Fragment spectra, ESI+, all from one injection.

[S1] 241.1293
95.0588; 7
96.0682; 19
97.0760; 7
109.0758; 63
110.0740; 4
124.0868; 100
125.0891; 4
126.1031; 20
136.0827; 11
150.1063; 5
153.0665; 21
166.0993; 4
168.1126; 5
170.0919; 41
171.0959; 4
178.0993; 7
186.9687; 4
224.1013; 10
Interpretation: C10H17N4O3+; most likely C10H16N4O3 as [M+H]+. No structure assigned. (p = 0.99). RT = 14 s.
Annotated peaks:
- 170.0919 C7H12N3O2+ (loss of C3H5NO)
- 168.1126 C8H14N3O+ (loss of C2H3NO2)
- 153.0665 C7H9N2O2+ (loss of C3H8N2O)
- 126.1031 C6H12N3+
- 124.0868 C6H10N3+
- 109.0758 C6H9N2+
- 97.0760 C5H9N2+
Possible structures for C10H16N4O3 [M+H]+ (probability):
- Balenine, Cn1cnc(CC(NC(=O)CCN)C(=O)O)c1 0.10
- Anserine, Cn1cncc1CC(NC(=O)CCN)C(=O)O 0.10
- 2-(3-aminopropanoylamino)-3-(4H-imidazol-4-yl)butanoic acid, CC(C1C=NC=N1)C(NC(=O)CCN)C(=O)O 0.05
- not listed 0.75

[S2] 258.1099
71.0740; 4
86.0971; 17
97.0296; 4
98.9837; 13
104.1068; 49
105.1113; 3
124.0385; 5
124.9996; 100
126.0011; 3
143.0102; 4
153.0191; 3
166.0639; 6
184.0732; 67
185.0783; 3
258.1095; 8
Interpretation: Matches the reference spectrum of Glycero-3-phosphocholine. Formula C8H20NO6P, ion [M+H]+, structure C[N+](C)(C)CCOP(=O)([O-])OCC(O)CO. Could also be LPE O-3:0 (CCCOCC(O)COP(=O)(O)OCCN). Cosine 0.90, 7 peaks. RT = 18 s.
Annotated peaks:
- 258.1095 precursor
- 184.0732 C5H15NO4P+ (loss of C3H6O2)
- 124.9996 C2H6O4P+
- 104.1068 C5H14NO+
- 98.9837 H4O4P+
- 86.0971 C5H12N+

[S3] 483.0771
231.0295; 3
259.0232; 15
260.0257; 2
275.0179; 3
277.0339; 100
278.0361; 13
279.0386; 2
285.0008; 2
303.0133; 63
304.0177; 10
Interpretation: C20H19O14+; most likely C20H18O14 as [M+H]+. No structure assigned. (p = 0.97). RT = 22 s.
Annotated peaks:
- 277.0339 C13H9O7+
- 259.0232 C13H7O6+

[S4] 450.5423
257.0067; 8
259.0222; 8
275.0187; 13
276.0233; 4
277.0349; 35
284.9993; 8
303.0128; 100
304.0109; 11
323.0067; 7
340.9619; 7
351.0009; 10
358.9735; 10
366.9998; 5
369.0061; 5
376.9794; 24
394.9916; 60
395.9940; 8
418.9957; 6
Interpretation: Unassigned. RT = 37 s

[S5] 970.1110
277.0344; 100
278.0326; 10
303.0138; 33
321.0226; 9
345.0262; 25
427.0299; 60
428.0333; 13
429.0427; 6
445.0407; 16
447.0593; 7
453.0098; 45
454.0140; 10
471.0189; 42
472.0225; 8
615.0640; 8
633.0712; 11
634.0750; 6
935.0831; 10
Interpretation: Composition C41H32NO27+; not identified further. (p = 0.94). RT = 47 s.
Annotated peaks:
- 633.0712 C27H21O18+
- 471.0189 C21H11O13+
- 445.0407 C20H13O12+
- 427.0299 C20H11O11+
- 321.0226 C14H9O9+
- 277.0344 C13H9O7+

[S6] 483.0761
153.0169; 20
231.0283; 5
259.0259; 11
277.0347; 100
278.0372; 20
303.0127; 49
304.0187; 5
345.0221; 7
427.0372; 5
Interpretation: C20H19O14+; most likely C20H18O14 as [M+H]+. No structure assigned. (p = 0.98). RT = 53 s.
Annotated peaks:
- 277.0347 C13H9O7+
- 231.0283 C12H7O5+

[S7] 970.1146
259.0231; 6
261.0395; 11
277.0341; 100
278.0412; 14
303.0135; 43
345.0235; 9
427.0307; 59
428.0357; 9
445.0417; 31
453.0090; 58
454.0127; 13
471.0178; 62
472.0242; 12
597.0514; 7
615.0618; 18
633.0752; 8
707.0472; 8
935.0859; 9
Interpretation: Composition C41H32NO27+; not identified further. (p = 0.94). RT = 78 s.
Annotated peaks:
- 615.0618 C27H19O17+
- 597.0514 C27H17O16+
- 471.0178 C21H11O13+
- 345.0235 C16H9O9+
- 278.0412 C13H10O7+•
- 277.0341 C13H9O7+
- 261.0395 C13H9O6+
- 259.0231 C13H7O6+

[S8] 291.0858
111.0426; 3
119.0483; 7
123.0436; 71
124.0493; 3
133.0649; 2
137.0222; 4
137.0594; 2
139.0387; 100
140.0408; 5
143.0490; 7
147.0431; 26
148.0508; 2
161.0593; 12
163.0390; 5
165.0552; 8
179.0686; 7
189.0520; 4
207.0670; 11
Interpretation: [M+H]+ of epicatechin (C15H14O6); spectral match. Oc1cc(O)c2c(c1)OC(c1ccc(O)c(O)c1)C(O)C2 Alternative with the same formula: 3`,4,4`,5,7-Pentahydroxyflavan (Oc1cc(O)c2c(c1)OC(c1ccc(O)c(O)c1)CC2O). RT = 101 s.
Annotated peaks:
- 165.0552 C9H9O3+
- 163.0390 C9H7O3+
- 161.0593 C10H9O2+
- 147.0431 C9H7O2+
- 143.0490 C10H7O+
- 139.0387 C7H7O3+
- 137.0222 C7H5O3+
- 133.0649 C9H9O+
- 123.0436 C7H7O2+
- 119.0483 C8H7O+

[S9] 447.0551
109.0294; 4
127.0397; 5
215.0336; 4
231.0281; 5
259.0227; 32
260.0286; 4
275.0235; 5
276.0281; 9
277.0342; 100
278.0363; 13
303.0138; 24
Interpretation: Composition C20H15O12+; not identified further. (p = 0.91). RT = 148 s.
Annotated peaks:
- 277.0342 C13H9O7+
- 259.0227 C13H7O6+
- 231.0281 C12H7O5+
- 127.0397 C6H7O3+

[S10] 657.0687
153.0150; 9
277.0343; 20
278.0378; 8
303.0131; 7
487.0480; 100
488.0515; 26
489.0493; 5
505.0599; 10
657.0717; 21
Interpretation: C27H22NaO18+; most likely C27H22O18 as [M+Na]+. No structure assigned. (p = 1.00). RT = 151 s.
Annotated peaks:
- 657.0717 precursor
- 487.0480 C20H16NaO13+
- 277.0343 C13H9O7+
- 153.0150 C5H6NaO4+
Possible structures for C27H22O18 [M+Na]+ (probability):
- Corilagin, O=C(OC1OC2COC(=O)c3cc(O)c(O)c(O)c3-c3c(cc(O)c(O)c3O)C(=O)OC(C2O)C1O)c1cc(O)c(O)c(O)c1 0.11
- O=C(OC(C(=O)CO)C1OC(=O)c2cc(O)c(O)c(O)c2-c2c(cc(O)c(O)c2O)C(=O)OCC1O)c1cc(O)c(O)c(O)c1 0.08
- sanguiin h4, O=C(OC1OC(CO)C(O)C2OC(=O)c3cc(O)c(O)c(O)c3-c3c(cc(O)c(O)c3O)C(=O)OC12)c1cc(O)c(O)c(O)c1 0.06
- Strictinin, O=C(OC1OC2COC(=O)c3cc(O)c(O)c(O)c3-c3c(cc(O)c(O)c3O)C(=O)OC2C(O)C1O)c1cc(O)c(O)c(O)c1 0.04
- Phyllanemblinin B, O=C(OC1OC(CO)C2OC(=O)c3cc(O)c(O)c(O)c3-c3c(cc(O)c(O)c3O)C(=O)OC1C2O)c1cc(O)c(O)c(O)c1 0.04
- not listed 0.67

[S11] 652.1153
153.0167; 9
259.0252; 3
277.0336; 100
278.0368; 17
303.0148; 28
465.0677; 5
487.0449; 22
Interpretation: Composition C27H26NO18+; not identified further. Likely class: Tannins. (p = 0.99). RT = 154 s.
Annotated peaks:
- 487.0449 C14H17NO18+•
- 277.0336 C13H9O7+

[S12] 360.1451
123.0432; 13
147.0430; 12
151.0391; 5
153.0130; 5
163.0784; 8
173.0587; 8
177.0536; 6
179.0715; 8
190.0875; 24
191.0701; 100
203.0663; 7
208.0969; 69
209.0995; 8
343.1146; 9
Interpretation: C19H22NO6+; most likely C19H21NO6 as [M+H]+. No structure assigned. (p = 0.96). RT = 173 s.
Annotated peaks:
- 208.0969 C11H14NO3+
- 191.0701 C11H11O3+
- 177.0536 C10H9O3+
- 173.0587 C11H9O2+
- 151.0391 C8H7O3+
- 147.0430 C9H7O2+
- 123.0432 C7H7O2+
Possible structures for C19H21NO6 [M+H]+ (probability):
- Oc1ccc(C2Oc3cc(O)c(C4CCCN4)c(O)c3CC2O)cc1O (in silico) 0.12
- Oc1ccc(C2Oc3c(c(O)cc(O)c3C3CCCN3)CC2O)cc1O (in silico) 0.03
- not listed 0.85

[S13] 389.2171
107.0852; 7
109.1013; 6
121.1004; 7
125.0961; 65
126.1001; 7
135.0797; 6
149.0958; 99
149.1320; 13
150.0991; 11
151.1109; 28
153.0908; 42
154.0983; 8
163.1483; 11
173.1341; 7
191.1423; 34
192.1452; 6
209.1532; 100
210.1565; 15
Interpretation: C19H33O8+; most likely C19H32O8 as [M+H]+. No structure assigned. Likely class: Fatty Acyls. (p = 0.99). RT = 194 s.
Annotated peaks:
- 209.1532 C13H21O2+
- 191.1423 C13H19O+
- 163.1483 C12H19+
- 153.0908 C9H13O2+
- 151.1109 C10H15O+
- 149.1320 C11H17+
- 149.0958 C10H13O+
- 135.0797 C9H11O+
- 125.0961 C8H13O+
- 121.1004 C9H13+
- 109.1013 C8H13+
- 107.0852 C8H11+

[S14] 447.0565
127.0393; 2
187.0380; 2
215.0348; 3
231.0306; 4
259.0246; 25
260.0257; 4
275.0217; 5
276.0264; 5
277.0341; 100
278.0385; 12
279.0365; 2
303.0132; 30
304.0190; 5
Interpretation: Composition C20H15O12+; not identified further. Likely class: Tannins. (p = 0.91). RT = 207 s.
Annotated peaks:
- 277.0341 C13H9O7+

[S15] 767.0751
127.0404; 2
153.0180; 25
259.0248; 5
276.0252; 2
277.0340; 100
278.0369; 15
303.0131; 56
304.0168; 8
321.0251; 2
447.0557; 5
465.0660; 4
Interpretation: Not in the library, but it fragments like Pedunculagin (O=CC1OC(=O)c2cc(O)c(O)c(O)c2-c2c(cc(O)c(O)c2O)C(=O)OC1C1OC(=O)c2cc(O)c(O)c(O)c2-c2c(cc(O)c(O)c2O)C(=O)OCC1O) offset by -18.0106 = -H2O. That gives C34H23O21+. The scaffold is a hypothesis. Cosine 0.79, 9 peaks. RT = 208 s.
Annotated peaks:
- 447.0557 C20H15O12+
- 277.0340 C13H9O7+

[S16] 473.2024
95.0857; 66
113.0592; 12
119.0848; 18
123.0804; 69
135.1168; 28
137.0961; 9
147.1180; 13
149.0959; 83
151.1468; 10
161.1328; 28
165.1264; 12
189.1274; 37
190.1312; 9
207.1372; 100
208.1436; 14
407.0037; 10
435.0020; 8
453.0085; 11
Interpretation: C22H33O11+; most likely C22H32O11 as [M+H]+. No structure assigned. (p = 0.90). RT = 215 s.
Annotated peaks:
- 207.1372 C13H19O2+
- 189.1274 C13H17O+
- 165.1264 C11H17O+
- 161.1328 C12H17+
- 149.0959 C10H13O+
- 137.0961 C9H13O+
- 135.1168 C10H15+
- 123.0804 C8H11O+
- 119.0848 C9H11+
- 113.0592 C6H9O2+
- 95.0857 C7H11+

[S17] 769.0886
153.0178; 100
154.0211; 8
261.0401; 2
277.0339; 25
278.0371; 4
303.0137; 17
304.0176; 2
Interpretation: Composition C34H25O21+; not identified further. (p = 0.98). RT = 219 s.
Annotated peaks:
- 277.0339 C13H9O7+
- 153.0178 C7H5O4+

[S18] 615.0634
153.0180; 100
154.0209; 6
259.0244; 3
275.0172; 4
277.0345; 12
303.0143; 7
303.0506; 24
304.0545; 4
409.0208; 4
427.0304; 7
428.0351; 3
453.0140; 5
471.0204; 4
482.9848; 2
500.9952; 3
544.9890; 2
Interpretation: Composition C27H19O17+; not identified further. (p = 0.94). RT = 221 s.
Annotated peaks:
- 427.0304 C20H11O11+
- 303.0506 C15H11O7+
- 277.0345 C13H9O7+
- 153.0180 C7H5O4+

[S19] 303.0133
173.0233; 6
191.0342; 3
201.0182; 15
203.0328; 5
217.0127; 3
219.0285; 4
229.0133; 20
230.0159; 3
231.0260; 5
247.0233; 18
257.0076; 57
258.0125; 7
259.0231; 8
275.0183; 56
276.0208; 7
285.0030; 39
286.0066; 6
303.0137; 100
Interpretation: Neutral formula C14H6O8 ([M+H]+); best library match Ellagic acid, SMILES O=c1oc2c(O)c(O)cc3c(=O)oc4c(O)c(O)cc1c4c23. RT = 224 s.
Annotated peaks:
- 303.0137 precursor
- 275.0183 C13H7O7+ (loss of CO)
- 259.0231 C13H7O6+ (loss of CO2)
- 247.0233 C12H7O6+ (loss of C2O2)
- 219.0285 C11H7O5+ (loss of C3O3)
- 203.0328 C11H7O4+ (loss of C3O4)

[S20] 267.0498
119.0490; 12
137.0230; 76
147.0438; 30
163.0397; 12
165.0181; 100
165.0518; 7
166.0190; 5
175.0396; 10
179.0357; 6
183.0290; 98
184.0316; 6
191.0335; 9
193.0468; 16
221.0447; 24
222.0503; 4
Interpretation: Composition C12H11O7+; not identified further. (p = 1.00). RT = 237 s.
Annotated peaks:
- 221.0447 C11H9O5+ (loss of CH2O2)
- 191.0335 C10H7O4+ (loss of C2H4O3)
- 183.0290 C8H7O5+ (loss of C4H4O2)
- 175.0396 C10H7O3+ (loss of C2H4O4)
- 165.0181 C8H5O4+
- 163.0397 C9H7O3+
- 147.0438 C9H7O2+
- 137.0230 C7H5O3+
- 119.0490 C8H7O+

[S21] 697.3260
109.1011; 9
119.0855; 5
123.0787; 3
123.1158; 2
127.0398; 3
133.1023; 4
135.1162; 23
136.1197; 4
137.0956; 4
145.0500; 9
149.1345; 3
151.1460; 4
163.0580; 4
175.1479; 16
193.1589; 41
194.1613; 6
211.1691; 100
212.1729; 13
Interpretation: Composition C31H53O17+; not identified further. (p = 0.94). RT = 240 s.
Annotated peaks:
- 211.1691 C13H23O2+
- 193.1589 C13H21O+
- 175.1479 C13H19+
- 145.0500 C6H9O4+
- 135.1162 C10H15+
- 119.0855 C9H11+
- 109.1011 C8H13+

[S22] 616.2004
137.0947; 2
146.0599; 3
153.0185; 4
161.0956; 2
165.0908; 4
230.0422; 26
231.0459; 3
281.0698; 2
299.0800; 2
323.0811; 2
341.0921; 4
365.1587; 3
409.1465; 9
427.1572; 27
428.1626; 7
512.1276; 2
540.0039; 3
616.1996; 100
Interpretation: C28H35NNaO13+; most likely C28H35NO13 as [M+Na]+. No structure assigned. (p = 0.97). RT = 242 s.
Annotated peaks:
- 616.1996 precursor
- 427.1572 C18H28NaO10+
- 409.1465 C18H26NaO9+
- 365.1587 C19H25O7+
- 323.0811 C8H19O13+
- 230.0422 C10H9NNaO4+
- 165.0908 C10H13O2+
- 161.0956 C11H13O+
- 153.0185 C7H5O4+
- 146.0599 C9H8NO+
Possible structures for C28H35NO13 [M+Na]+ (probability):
- CC(=CC=CCC(C)C(O)CC(=O)O)C(=O)OCC1OC(OC2(C(=O)O)CC(=O)Nc3ccccc32)C(O)C(O)C1O 0.45
- not listed 0.55

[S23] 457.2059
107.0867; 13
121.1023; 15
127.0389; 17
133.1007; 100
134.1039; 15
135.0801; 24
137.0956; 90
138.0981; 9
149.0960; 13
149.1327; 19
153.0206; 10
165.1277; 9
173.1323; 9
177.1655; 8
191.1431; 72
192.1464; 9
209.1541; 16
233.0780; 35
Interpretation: Composition C22H33O10+; not identified further. (p = 1.00). RT = 252 s.
Annotated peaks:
- 209.1541 C13H21O2+
- 191.1431 C13H19O+
- 173.1323 C13H17+
- 165.1277 C11H17O+
- 149.1327 C11H17+
- 149.0960 C10H13O+
- 137.0956 C9H13O+
- 135.0801 C9H11O+
- 133.1007 C10H13+
- 127.0389 C6H7O3+

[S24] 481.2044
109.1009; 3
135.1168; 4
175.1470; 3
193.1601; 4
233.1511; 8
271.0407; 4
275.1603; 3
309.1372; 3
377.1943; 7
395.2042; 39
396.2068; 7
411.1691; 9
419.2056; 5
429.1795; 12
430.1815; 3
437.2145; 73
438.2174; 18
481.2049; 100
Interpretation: C22H34NaO10+; most likely C22H34O10 as [M+Na]+. No structure assigned. (p = 0.93). RT = 258 s.
Annotated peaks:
- 481.2049 precursor
- 437.2145 C21H34NaO8+ (loss of CO2)
- 395.2042 C19H32NaO7+ (loss of C3H2O3)
- 233.1511 C13H22NaO2+
- 135.1168 C10H15+
- 109.1009 C8H13+

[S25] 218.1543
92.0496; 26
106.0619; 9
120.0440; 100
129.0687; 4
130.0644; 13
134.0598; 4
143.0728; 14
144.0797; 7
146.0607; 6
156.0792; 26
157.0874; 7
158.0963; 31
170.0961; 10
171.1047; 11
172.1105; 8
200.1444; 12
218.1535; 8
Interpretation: Composition C14H20NO+; not identified further. (p = 0.99). RT = 369 s.
Annotated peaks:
- 218.1535 precursor
- 171.1047 C12H13N+•
- 170.0961 C12H12N+ (loss of C2H8O)
- 158.0963 C11H12N+ (loss of C3H8O)
- 146.0607 C9H8NO+ (loss of C5H12)
- 144.0797 C10H10N+ (loss of C4H10O)
- 143.0728 C10H9N+•
- 134.0598 C8H8NO+ (loss of C6H12)
- 130.0644 C9H8N+ (loss of C5H12O)
- 129.0687 C10H9+ (loss of C4H11NO)
- 120.0440 C7H6NO+ (loss of C7H14)
- 92.0496 C6H6N+

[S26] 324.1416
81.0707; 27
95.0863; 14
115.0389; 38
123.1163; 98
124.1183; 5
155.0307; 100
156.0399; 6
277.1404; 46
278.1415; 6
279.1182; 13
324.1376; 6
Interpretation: C14H23NNaO6+; most likely C14H23NO6 as [M+Na]+. No structure assigned. (p = 0.97). RT = 378 s.
Annotated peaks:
- 324.1376 precursor
- 155.0307 C5H8NaO4+
- 123.1163 C9H15+
- 115.0389 C5H7O3+
- 95.0863 C7H11+
- 81.0707 C6H9+

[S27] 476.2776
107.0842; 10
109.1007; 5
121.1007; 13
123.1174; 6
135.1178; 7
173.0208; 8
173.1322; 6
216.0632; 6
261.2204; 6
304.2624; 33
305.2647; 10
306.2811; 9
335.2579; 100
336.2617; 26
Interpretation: Lipid: LPE 18:3 (C23H42NO7P, [M+H]+). The chain is known only by its carbons and double bonds. RT = 387 s.
Annotated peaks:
- 335.2579 C21H35O3+
- 304.2624 C20H34NO+
- 261.2204 C18H29O+
- 216.0632 C5H15NO6P+
- 173.1322 C13H17+
- 173.0208 C3H10O6P+
- 123.1174 C9H15+
- 121.1007 C9H13+
- 109.1007 C8H13+

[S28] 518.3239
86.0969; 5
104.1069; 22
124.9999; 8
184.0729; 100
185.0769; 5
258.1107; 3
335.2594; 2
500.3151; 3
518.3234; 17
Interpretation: [M+H]+ of LPC 18:3, C26H48NO7P (rule-based lipid annotation). Double-bond position and branching are not determined. RT = 391 s.
Annotated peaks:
- 518.3234 precursor
- 184.0729 C5H15NO4P+
- 124.9999 C2H6O4P+
- 104.1069 C5H14NO+
- 86.0969 C5H12N+

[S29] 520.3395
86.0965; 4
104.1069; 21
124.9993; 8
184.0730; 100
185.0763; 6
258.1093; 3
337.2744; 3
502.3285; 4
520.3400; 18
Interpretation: lysophosphatidylcholine; LPC 18:2; C26H50NO7P; [M+H]+. RT = 409 s.
Annotated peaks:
- 520.3400 precursor
- 502.3285 C26H49NO6P+ (loss of H2O)
- 184.0730 C5H15NO4P+
- 124.9993 C2H6O4P+
- 104.1069 C5H14NO+

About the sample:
Source given for the study: food metagenome
Mass spectrometer: maXis
Run details: material: Walnuts; extract: ethanol; food description: raw walnut; method: C18 RP-UHPLC, positive mode LC-MS/MS, Bruker maXis Impact
Data set: GFOP - Food - Plate22 grain complex
Keywords: Global FoodOmics, GFOP, grain, complex, metabolome, microbiome
